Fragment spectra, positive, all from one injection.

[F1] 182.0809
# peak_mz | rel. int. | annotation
77.038 | 6 | C6H5+ phenyl
91.054 | 100 | C7H7+ benzyl/tropylium
92.057 | 5 | 
95.049 | 38 | C6H7O+ from *c1ccc(O)cc1
107.049 | 17 | C7H7O+ hydroxybenzyl
118.065 | 6 | C8H8N+ (loss of CH2O2 + H2O)
119.049 | 51 | C8H7O+ (loss of CH5NO2)
123.044 | 37 | 
136.075 | 46 | C8H10NO+ tyrosine immonium
147.044 | 5 | C9H7O2+ (loss of H2O + NH3)
-> [M+H]+ of Tyrosine (C9H11NO3); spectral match. NC(Cc1ccc(O)cc1)C(=O)O. Class: Organic acids and derivatives / Carboxylic acids and derivatives. RT 0.4 min.

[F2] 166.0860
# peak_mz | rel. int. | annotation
77.038 | 6 | 
79.054 | 5 | C6H7+ from *c1ccccc1
91.054 | 9 | C7H7+ benzyl/tropylium
93.070 | 7 | C7H9+ from *Cc1ccccc1
103.054 | 84 | C8H7+ (loss of CH5NO2)
104.057 | 7 | 
120.080 | 100 | C8H10N+ phenylalanine immonium
121.084 | 10 | 
-> [M+H]+, C9H11NO2, c1cccc(CC(N)C(=O)O)c1, Phenylalanine [level 2] No standard was run, so an isomer is possible. (Organic acids and derivatives / Carboxylic acids and derivatives). RT 0.6 min.

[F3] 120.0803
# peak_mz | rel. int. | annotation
77.038 | 38 | C6H5+ (loss of C2H5N)
91.054 | 46 | C7H7+ (loss of CH3N)
92.057 | 6 | 
95.048 | 16 | 
102.046 | 12 | 
103.053 | 100 | C8H7+ (loss of NH3)
104.058 | 13 | 
105.044 | 14 | 
118.065 | 15 | 
120.081 | 18 | C8H10N+ precursor
-> Ion formula C8H10N+; adduct and structure open. Possibly formed in the source. (p = 1.00). RT 0.6 min.

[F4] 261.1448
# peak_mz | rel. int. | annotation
83.060 | 14 | C4H7N2+
84.044 | 100 | C4H6NO+
86.096 | 72 | C5H12N+
101.070 | 10 | C4H9N2O+
102.054 | 24 | C4H8NO2+
109.067 | 11 | 
123.080 | 12 | 
132.102 | 49 | C6H14NO2+
197.129 | 52 | C10H17N2O2+ (loss of CH2O2 + H2O)
198.132 | 9 | 
-> Likely formula C11H20N2O5 ([M+H]+, ion C11H21N2O5+). Likely class: Carboxylic acids and derivatives. (p = 0.95). RT 0.8 min.
Ranked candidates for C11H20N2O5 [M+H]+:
  Glu-Leu, CC(C)CC(NC(=O)C(N)CCC(=O)O)C(=O)O, p=50%
  glutamylisoleucine, CCC(C)C(NC(=O)C(N)CCC(=O)O)C(=O)O, p=4%
  something else, p=46%

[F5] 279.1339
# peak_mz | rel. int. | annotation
91.054 | 22 | C7H7+
116.070 | 9 | C5H10NO2+
119.048 | 19 | C8H7O+
120.080 | 5 | 
123.080 | 5 | 
132.067 | 4 | 
136.075 | 100 | C8H10NO+
137.077 | 6 | 
-> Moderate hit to tyrosyl-proline, NC(Cc1ccc(O)cc1)C(=O)N1CCCC1C(=O)O; C14H18N2O4 as [M+H]+. The formula is firmer than the structure. (Organic acids and derivatives > Carboxylic acids and derivatives). RT 0.8 min.

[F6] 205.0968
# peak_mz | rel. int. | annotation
115.054 | 20 | C9H7+ (loss of C2H6N2O2)
118.065 | 100 | C8H8N+ from *c1c[nH]c2ccccc12
130.065 | 18 | C9H8N+ indolylmethyl (quinolinium)
132.080 | 24 | C9H10N+ from *Cc1c[nH]c2ccccc12
142.064 | 19 | C10H8N+ (loss of CH5NO2)
143.072 | 35 | 
144.080 | 38 | C10H10N+ (loss of CH3NO2)
146.060 | 82 | C9H8NO+ (loss of C2H5NO)
159.093 | 13 | C10H11N2+ tryptophan immonium
170.059 | 15 | C11H8NO+ (loss of H2O + NH3)
-> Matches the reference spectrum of Tryptophan. Formula C11H12N2O2, ion [M+H]+, structure NC(Cc1c[nH]c2ccccc12)C(=O)O. Belongs to Organoheterocyclic compounds > Indoles and derivatives. RT 1.0 min.

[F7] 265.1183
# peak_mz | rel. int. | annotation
83.061 | 4 | C4H7N2+
84.044 | 50 | C4H6NO+
91.054 | 47 | C7H7+ benzyl/tropylium
120.080 | 6 | 
129.066 | 5 | C5H9N2O2+
130.049 | 100 | C5H8NO3+ from *C(CCC(=N)O)C(=O)O
136.075 | 15 | C8H10NO+ from *N=C(O)Cc1ccccc1
147.076 | 7 | C5H11N2O3+
-> C13H16N2O4, seen as [M+H]+. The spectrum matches Phenylacetylglutamine, N=C(O)CCC(N=C(O)Cc1ccccc1)C(=O)O (MSI level 2). Regioisomers cannot be ruled out by MS2. Belongs to Carboxylic acids and derivatives. RT 1.9 min.

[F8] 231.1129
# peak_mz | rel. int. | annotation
130.064 | 21 | C9H8N+ indolylmethyl (quinolinium)
143.072 | 50 | 
144.080 | 15 | C10H10N+ (loss of C3H5NO2)
146.060 | 11 | C9H8NO+ (loss of C4H7NO)
154.064 | 13 | C11H8N+ (loss of C2H7NO2)
156.080 | 13 | C11H10N+ (loss of C2H5NO2)
157.088 | 12 | 
158.096 | 100 | C11H12N+ (loss of C2H3NO2)
159.100 | 9 | 
168.081 | 32 | C12H10N+ (loss of CH5NO2)
-> Neutral formula C13H14N2O2 ([M+H]+); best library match Tetrahydroharman-3-carboxylic acid, SMILES CC1NC(C(=O)O)Cc2c1[nH]c1ccccc21. Stereochemistry is not determined. Belongs to Harmala alkaloids. RT 2.0 min.

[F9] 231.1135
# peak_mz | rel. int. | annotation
130.066 | 13 | C9H8N+ indolylmethyl (quinolinium)
143.072 | 46 | 
144.079 | 11 | C10H10N+ (loss of C3H5NO2)
146.059 | 11 | C9H8NO+ (loss of C4H7NO)
156.081 | 9 | C11H10N+ (loss of C2H5NO2)
157.088 | 9 | 
158.096 | 100 | C11H12N+ (loss of C2H3NO2)
159.099 | 9 | 
168.080 | 42 | C12H10N+ (loss of CH5NO2)
169.088 | 11 | 
-> C13H14N2O2, seen as [M+H]+. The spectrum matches Tetrahydroharman-3-carboxylic acid, c12c([nH]c3ccccc13)C(C)NC(C(=O)O)C2 (MSI level 2). (Alkaloids and derivatives > Harmala alkaloids). RT 2.6 min.

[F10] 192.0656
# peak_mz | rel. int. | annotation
118.065 | 5 | C8H8N+ (loss of C2H2O3)
128.049 | 84 | C9H6N+ (loss of CH2O2 + H2O)
129.051 | 7 | 
132.044 | 23 | C8H6NO+ from *C1C(O)=Nc2ccccc21
146.060 | 100 | C9H8NO+ (loss of CH2O2)
147.062 | 10 | 
-> Neutral formula C10H9NO3 ([M+H]+); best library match (2-oxo-2,3-dihydro-1H-indol-3-yl)acetic acid, SMILES O=C(O)CC1C(O)=Nc2ccccc21. Class: Indoles and derivatives. RT 3.0 min.

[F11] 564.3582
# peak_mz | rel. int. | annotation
89.059 | 79 | C4H9O2+
120.080 | 12 | 
133.085 | 100 | C6H13O3+
134.090 | 9 | 
136.075 | 8 | 
177.111 | 42 | C8H17O4+
221.135 | 11 | C17H17+
229.151 | 10 | 
249.120 | 7 | 
547.333 | 19 | C24H51O13+ (loss of NH3)
-> [M+NH4]+ of C24H50O13. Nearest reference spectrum dodecaethylene glycol, OCCOCCOCCOCCOCCOCCOCCOCCOCCOCCOCCOCCO; the fit is partial, so an isomer is as likely. Class: Organic oxygen compounds > Organooxygen compounds. RT 3.8 min.

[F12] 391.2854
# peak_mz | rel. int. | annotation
145.101 | 34 | C11H13+
147.117 | 55 | C11H15+
161.133 | 55 | C12H17+
199.149 | 32 | C15H19+
201.164 | 38 | C15H21+
215.180 | 61 | C16H23+
309.259 | 77 | C23H33+ (loss of CH6O4)
327.270 | 79 | C23H35O+ (loss of CH2O2 + H2O)
337.254 | 49 | C24H33O+ (loss of 3 H2O)
355.265 | 100 | C24H35O2+ (loss of 2 H2O)
-> [M+H]+, C24H38O4, CC(CCC(=O)O)C1CCC2C3CCC4CC(O)CCC4(C)C3CC(=O)C12C, 12-Ketolithocholic acid [level 2] Regioisomers cannot be ruled out by MS2. Belongs to Lipids and lipid-like molecules > Steroids and steroid derivatives. RT 5.5 min.

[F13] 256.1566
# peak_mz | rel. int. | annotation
95.087 | 15 | C7H11+
97.066 | 19 | C6H9O+
109.065 | 12 | C7H9O+
109.102 | 19 | C8H13+
111.044 | 14 | C6H7O2+
123.082 | 28 | 
133.102 | 15 | C10H13+
137.097 | 100 | C9H13O+
139.076 | 20 | C8H11O2+
179.108 | 21 | C11H15O2+ (loss of C2H7NO2)
-> Ion formula C13H22NO4+; adduct and structure open. (p = 0.97). RT 9.3 min.

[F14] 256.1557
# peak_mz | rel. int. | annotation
95.087 | 10 | C7H11+
97.065 | 9 | C6H9O+
109.101 | 25 | C8H13+
121.102 | 10 | 
122.072 | 14 | 
123.081 | 20 | 
137.097 | 100 | C9H13O+
138.098 | 8 | 
139.075 | 25 | C8H11O2+
179.108 | 25 | C11H15O2+ (loss of C2H7NO2)
-> Ion formula C13H22NO4+; adduct and structure open. (p = 0.97). RT 10.1 min.

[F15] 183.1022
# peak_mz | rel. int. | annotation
95.084 | 5 | C7H11+ (loss of C3H4O3)
97.065 | 6 | C6H9O+ (loss of C4H6O2)
105.071 | 6 | C8H9+ (loss of C2H6O3)
108.060 | 11 | 
116.972 | 6 | 
122.071 | 6 | 
123.081 | 100 | 
124.086 | 19 | 
137.100 | 5 | 
139.077 | 6 | 
-> Ion formula C10H15O3+; adduct and structure open. (p = 0.99). RT 10.4 min.

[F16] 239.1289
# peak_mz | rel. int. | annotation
91.055 | 19 | C7H7+
105.071 | 18 | C8H9+
119.086 | 27 | C9H11+
121.101 | 26 | 
123.080 | 100 | 
133.102 | 25 | C10H13+
137.097 | 34 | C9H13O+
159.116 | 18 | C12H15+ (loss of CH4O4)
161.098 | 22 | 
163.114 | 31 | 
-> Ion formula C13H19O4+; adduct and structure open. (p = 0.96). RT 10.4 min.
Ranked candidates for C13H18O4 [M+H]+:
  CC12C=CC3(OO1)C(C)(C)CCC(=O)C3(C)O2, p=12%
  something else, p=88%

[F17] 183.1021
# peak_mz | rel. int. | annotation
79.055 | 10 | C6H7+
85.028 | 6 | C4H5O2+ (loss of C6H10O)
91.054 | 11 | C7H7+ (loss of C3H8O3)
95.085 | 6 | C7H11+ (loss of C3H4O3)
98.960 | 7 | 
105.070 | 7 | C8H9+ (loss of C2H6O3)
108.057 | 9 | 
123.081 | 100 | 
124.084 | 12 | 
139.076 | 6 | C8H11O2+ (loss of C2H4O)
-> Ion formula C10H15O3+; adduct and structure open. (p = 0.99). RT 10.9 min.

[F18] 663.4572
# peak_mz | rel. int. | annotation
383.144 | 9 | C22H24O4P+
439.205 | 38 | C26H32O4P+
440.211 | 8 | 
495.269 | 100 | C30H40O4P+
496.273 | 36 | 
551.332 | 60 | C34H48O4P+
552.334 | 22 | 
607.395 | 33 | C38H56O4P+ (loss of C4H8)
608.396 | 15 | 
663.455 | 12 | C42H64O4P+ precursor
-> [M+H]+, C42H63O4P, CC(C)(C)c1ccc(OP(=O)(Oc2ccc(C(C)(C)C)cc2C(C)(C)C)Oc2ccc(C(C)(C)C)cc2C(C)(C)C)c(C(C)(C)C)c1, Tris(2,4-di-tert-butylphenyl)phosphate [level 2]. Belongs to Organic phosphoric acids and derivatives. RT 11.2 min.

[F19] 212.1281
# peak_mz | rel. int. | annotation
91.054 | 14 | C7H7+
93.070 | 39 | C7H9+
95.072 | 13 | 
96.081 | 64 | C6H10N+
110.096 | 100 | C7H12N+
111.080 | 61 | C7H11O+
112.075 | 59 | C6H10NO+
152.107 | 30 | C9H14NO+ (loss of C2H4O2)
154.086 | 15 | C8H12NO2+ (loss of C3H6O)
212.129 | 21 | C11H18NO3+ precursor
-> Ion formula C11H18NO3+; adduct and structure open. (p = 0.99). RT 13.2 min.

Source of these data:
Species: Homo sapiens
Acquired on: maXis
Method: C18 RP-UHPLC, positive ESI, Bruker maXis Impact HD
Material: feces (swab extract)
Extract: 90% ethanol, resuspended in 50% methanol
Title: feeding study
Tags: human, fecal, swab wash test
